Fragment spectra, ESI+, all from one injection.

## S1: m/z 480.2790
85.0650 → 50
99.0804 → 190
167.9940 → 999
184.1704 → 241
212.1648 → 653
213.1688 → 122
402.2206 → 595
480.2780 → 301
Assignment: Not annotated. tR 1139 s.

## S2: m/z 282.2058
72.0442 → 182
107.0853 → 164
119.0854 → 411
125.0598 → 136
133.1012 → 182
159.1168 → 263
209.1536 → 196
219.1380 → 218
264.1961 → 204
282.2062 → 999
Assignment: Ion C16H28NO3+, likely [M+H]+ of C16H27NO3; structure open. tR 417 s.
Peak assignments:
- 72.0442 C3H6NO+
- 107.0853 C8H11+
- 119.0854 C9H11+
- 125.0598 C7H9O2+
- 133.1012 C10H13+
- 209.1536 C13H21O2+ loss of C3H7NO
- 219.1380 C14H19O2+ loss of C2H9NO
- 264.1961 C16H26NO2+ loss of H2O
- 282.2062 precursor

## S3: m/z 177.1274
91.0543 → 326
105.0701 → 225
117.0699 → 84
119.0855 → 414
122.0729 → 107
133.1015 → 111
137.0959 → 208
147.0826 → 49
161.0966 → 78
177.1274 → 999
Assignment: Composition C12H17O+; not identified further. tR 900 s.
Peak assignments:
- 91.0543 C7H7+ loss of C5H10O
- 105.0701 C8H9+ loss of C4H8O
- 117.0699 C9H9+ loss of C3H8O
- 119.0855 C9H11+ loss of C3H6O
- 122.0729 C8H10O+•
- 133.1015 C10H13+ loss of C2H4O
- 137.0959 C9H13O+ loss of C3H4
- 161.0966 C11H13O+ loss of CH4
- 177.1274 precursor

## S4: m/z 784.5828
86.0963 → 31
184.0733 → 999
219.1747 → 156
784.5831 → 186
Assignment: Ion C44H83NO8P+, likely [M+H]+ of C44H82NO8P; structure open. Class: Glycerophospholipids. tR 1130 s.
Peak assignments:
- 184.0733 C5H15NO4P+
- 219.1747 C15H23O+
- 784.5831 precursor

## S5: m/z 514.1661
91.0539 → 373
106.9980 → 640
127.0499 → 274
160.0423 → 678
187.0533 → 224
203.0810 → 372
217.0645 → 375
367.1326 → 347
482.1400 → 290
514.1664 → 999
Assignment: Ion C22H32N3O7S2+, likely [M+H]+ of C22H31N3O7S2; structure open. Class: Carboxylic acids and derivatives. tR 321 s.
Peak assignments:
- 91.0539 C7H7+
- 127.0499 C5H7N2O2+
- 160.0423 C6H10NO2S+
- 203.0810 C11H11N2O2+
- 482.1400 C21H28N3O6S2+ loss of CH4O
- 514.1664 precursor

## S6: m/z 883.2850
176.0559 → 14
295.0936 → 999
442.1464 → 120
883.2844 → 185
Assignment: Composition C38H39N14O12+; not identified further. Class: Carboxylic acids and derivatives. tR 210 s.

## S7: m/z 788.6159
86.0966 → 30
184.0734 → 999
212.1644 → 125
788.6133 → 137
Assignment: Ion C44H87NO8P+, likely [M+H]+ of C44H86NO8P; structure open. Class: Glycerophospholipids. tR 1017 s.
Peak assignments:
- 184.0734 C5H15NO4P+
- 212.1644 C12H22NO2+
- 788.6133 precursor

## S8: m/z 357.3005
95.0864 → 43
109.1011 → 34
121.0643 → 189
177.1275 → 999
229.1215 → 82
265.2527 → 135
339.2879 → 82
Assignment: Ion formula probably C21H41O4+. tR 896 s.
Peak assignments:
- 95.0864 C7H11+
- 121.0643 C8H9O+
- 177.1275 C12H17O+
- 265.2527 C18H33O+ loss of C3H8O3
- 339.2879 C21H39O3+ loss of H2O

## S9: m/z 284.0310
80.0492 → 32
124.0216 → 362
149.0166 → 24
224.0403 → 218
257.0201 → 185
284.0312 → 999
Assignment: Ion C14H10N3S2+, likely [M+H]+ of C14H9N3S2; structure open. Class: Benzothiazoles. tR 655 s.
Ranked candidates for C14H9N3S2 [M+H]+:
- N-(1,3-benzothiazol-2-yl)-1,3-benzothiazol-2-amine, c1ccc2sc(Nc3nc4ccccc4s3)nc2c1 (0.11)
- N-(1,3-benzothiazol-6-yl)-1,3-benzothiazol-2-amine, c1ccc2sc(Nc3ccc4ncsc4c3)nc2c1 (0.07)
- not listed (0.82)
Peak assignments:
- 124.0216 C6H6NS+
- 149.0166 C7H5N2S+
- 224.0403 C13H8N2S+•
- 257.0201 C13H9N2S2+ loss of HCN
- 284.0312 precursor

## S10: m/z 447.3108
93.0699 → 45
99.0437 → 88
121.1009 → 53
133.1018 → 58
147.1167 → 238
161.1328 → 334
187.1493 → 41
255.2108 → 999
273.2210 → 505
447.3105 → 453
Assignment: Ion C27H43O5+, likely [M+H]+ of C27H42O5; structure open. tR 730 s.
Ranked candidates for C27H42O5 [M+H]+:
- CC1COC2(OC3CC4C5CCC6CC(O)CCC6(C)C5CCC4(C)C3C2C)C(O)C1=O (0.30)
- CC1C2C(CC3C4CCC5CC(O)CCC5(C)C4CCC32C)OC12CCC(C(=O)O)CO2 (in silico) (0.04)
- not listed (0.66)
Peak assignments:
- 93.0699 C7H9+
- 99.0437 C5H7O2+
- 121.1009 C9H13+
- 133.1018 C10H13+
- 147.1167 C11H15+
- 161.1328 C12H17+
- 255.2108 C19H27+
- 273.2210 C19H29O+
- 447.3105 precursor

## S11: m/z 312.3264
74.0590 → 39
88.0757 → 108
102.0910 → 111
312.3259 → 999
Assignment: Ion C20H42NO+, likely [M+H]+ of C20H41NO; structure open. tR 1056 s.
Ranked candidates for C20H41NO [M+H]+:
- Icosanamide, CCCCCCCCCCCCCCCCCCCC(N)=O (0.46)
- not listed (0.54)
Peak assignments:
- 74.0590 C3H8NO+
- 88.0757 C4H10NO+
- 102.0910 C5H12NO+
- 312.3259 precursor

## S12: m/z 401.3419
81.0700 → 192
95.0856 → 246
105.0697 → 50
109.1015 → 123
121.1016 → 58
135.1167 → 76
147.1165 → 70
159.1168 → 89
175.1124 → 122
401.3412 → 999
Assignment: Composition C27H45O2+; not identified further. Class: Steroids and steroid derivatives. tR 1014 s.
Peak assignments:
- 81.0700 C6H9+
- 95.0856 C7H11+
- 105.0697 C8H9+
- 109.1015 C8H13+
- 121.1016 C9H13+
- 135.1167 C10H15+
- 147.1165 C11H15+
- 159.1168 C12H15+
- 175.1124 C12H15O+
- 401.3412 precursor

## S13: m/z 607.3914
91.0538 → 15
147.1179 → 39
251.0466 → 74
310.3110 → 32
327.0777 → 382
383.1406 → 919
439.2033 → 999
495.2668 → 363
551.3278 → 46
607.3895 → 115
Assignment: Ion C38H56O4P+, likely [M+H]+ of C38H55O4P; structure open. Class: Organic phosphoric acids and derivatives. tR 1224 s.
Ranked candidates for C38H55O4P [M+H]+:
- CC(C)(C)c1ccc(OP(=O)(Oc2ccc(C(C)(C)C)cc2C(C)(C)C)Oc2ccc(C(C)(C)C)cc2C(C)(C)C)cc1 (in silico) (0.16)
- (2-tert-butylphenyl) bis(2,4-ditert-butylphenyl) phosphate, CC(C)(C)c1ccc(OP(=O)(Oc2ccccc2C(C)(C)C)Oc2ccc(C(C)(C)C)cc2C(C)(C)C)c(C(C)(C)C)c1 (0.05)
- not listed (0.79)
Peak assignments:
- 251.0466 C12H12O4P+
- 383.1406 C22H24O4P+
- 439.2033 C26H32O4P+
- 495.2668 C30H40O4P+
- 551.3278 C34H48O4P+ loss of C4H8
- 607.3895 precursor

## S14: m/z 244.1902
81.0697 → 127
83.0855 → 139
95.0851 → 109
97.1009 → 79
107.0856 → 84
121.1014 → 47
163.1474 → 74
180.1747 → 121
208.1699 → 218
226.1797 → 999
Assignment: Ion C13H26NO3+, likely [M+H]+ of C13H25NO3; structure open. Class: Fatty Acyls. tR 462 s.
Ranked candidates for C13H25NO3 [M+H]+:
- 13-amino-13-oxotridecanoic acid, NC(=O)CCCCCCCCCCCC(=O)O (in silico) (0.21)
- not listed (0.79)
Peak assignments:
- 81.0697 C6H9+
- 83.0855 C6H11+
- 95.0851 C7H11+
- 97.1009 C7H13+
- 107.0856 C8H11+
- 121.1014 C9H13+
- 163.1474 C12H19+ loss of CH7NO3
- 180.1747 C12H22N+ loss of CH2O2 + H2O
- 208.1699 C13H22NO+ loss of 2 H2O
- 226.1797 C13H24NO2+ loss of H2O

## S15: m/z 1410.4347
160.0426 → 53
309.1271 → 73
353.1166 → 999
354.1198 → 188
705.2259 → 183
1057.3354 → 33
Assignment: No annotation. tR 295 s.

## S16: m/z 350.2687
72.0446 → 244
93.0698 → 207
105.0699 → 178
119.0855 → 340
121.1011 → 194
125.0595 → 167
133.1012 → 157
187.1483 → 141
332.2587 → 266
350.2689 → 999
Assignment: Ion C21H36NO3+, likely [M+H]+ of C21H35NO3; structure open. tR 606 s.
Peak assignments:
- 72.0446 C3H6NO+
- 93.0698 C7H9+
- 105.0699 C8H9+
- 119.0855 C9H11+
- 121.1011 C9H13+
- 125.0595 C7H9O2+
- 133.1012 C10H13+
- 187.1483 C14H19+
- 332.2587 C21H34NO2+ loss of H2O
- 350.2689 precursor

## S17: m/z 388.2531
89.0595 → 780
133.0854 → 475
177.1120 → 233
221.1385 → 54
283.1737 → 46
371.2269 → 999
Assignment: Octaethylene glycol, OCCOCCOCCOCCOCCOCCOCCOCCO; C16H34O9, [M+NH4]+. No standard was run. Class: Organooxygen compounds. tR 237 s.
Ranked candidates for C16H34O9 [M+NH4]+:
- Octaethylene glycol, OCCOCCOCCOCCOCCOCCOCCOCCO (0.92)
- not listed (0.08)
Peak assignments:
- 89.0595 C4H9O2+ (piece *CCOCCO)
- 133.0854 C6H13O3+ (piece *CCOCCOCCO)
- 177.1120 C8H17O4+ (piece *CCOCCOCCOCCO)
- 283.1737 C12H27O7+ (piece *OCCOCCOCCOCCOCCOCCO)
- 371.2269 C16H35O9+ loss of NH3

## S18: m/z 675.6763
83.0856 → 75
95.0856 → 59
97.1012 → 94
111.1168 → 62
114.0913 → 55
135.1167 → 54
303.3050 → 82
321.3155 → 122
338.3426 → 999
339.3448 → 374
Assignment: Composition C44H87N2O2+; not identified further. Class: Fatty Acyls. tR 1063 s.
Peak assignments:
- 83.0856 C6H11+
- 95.0856 C7H11+
- 97.1012 C7H13+
- 111.1168 C8H15+
- 114.0913 C6H12NO+
- 135.1167 C10H15+
- 303.3050 C22H39+
- 321.3155 C22H41O+
- 338.3426 C22H44NO+

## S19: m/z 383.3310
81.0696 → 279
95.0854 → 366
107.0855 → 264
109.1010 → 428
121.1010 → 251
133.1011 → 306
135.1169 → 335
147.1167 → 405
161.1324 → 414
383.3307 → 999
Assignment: Composition C27H43O+; not identified further. Class: Steroids and steroid derivatives. tR 935 s.
Peak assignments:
- 81.0696 C6H9+
- 95.0854 C7H11+
- 107.0855 C8H11+
- 109.1010 C8H13+
- 121.1010 C9H13+
- 133.1011 C10H13+
- 135.1169 C10H15+
- 147.1167 C11H15+
- 161.1324 C12H17+
- 383.3307 precursor

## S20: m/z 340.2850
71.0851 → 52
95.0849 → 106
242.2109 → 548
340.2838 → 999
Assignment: Composition C20H38NO3+; not identified further. tR 676 s.
Peak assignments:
- 71.0851 C5H11+
- 95.0849 C7H11+
- 242.2109 C14H28NO2+ loss of C6H10O
- 340.2838 precursor

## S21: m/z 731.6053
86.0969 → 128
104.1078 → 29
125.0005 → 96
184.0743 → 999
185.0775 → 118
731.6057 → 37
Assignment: [M+H]+ of SM 36:1;O2, C41H83N2O6P (rule-based lipid annotation). tR 1095 s.
Peak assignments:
- 86.0969 C5H12N+
- 125.0005 C2H6O4P+
- 731.6057 precursor

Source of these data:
Source: Mus musculus
Instrument: impact II
Preparation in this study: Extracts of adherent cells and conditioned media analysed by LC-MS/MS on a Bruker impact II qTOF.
Sample: treatment: unexposed control; strain: RAW264.7; material: conditioned medium; time: 24 h post exposure
Project: Burkholderia thailandensis-exposed Murine Airway Epithelial and Murine Macrophage Cells and Monocultures
Repository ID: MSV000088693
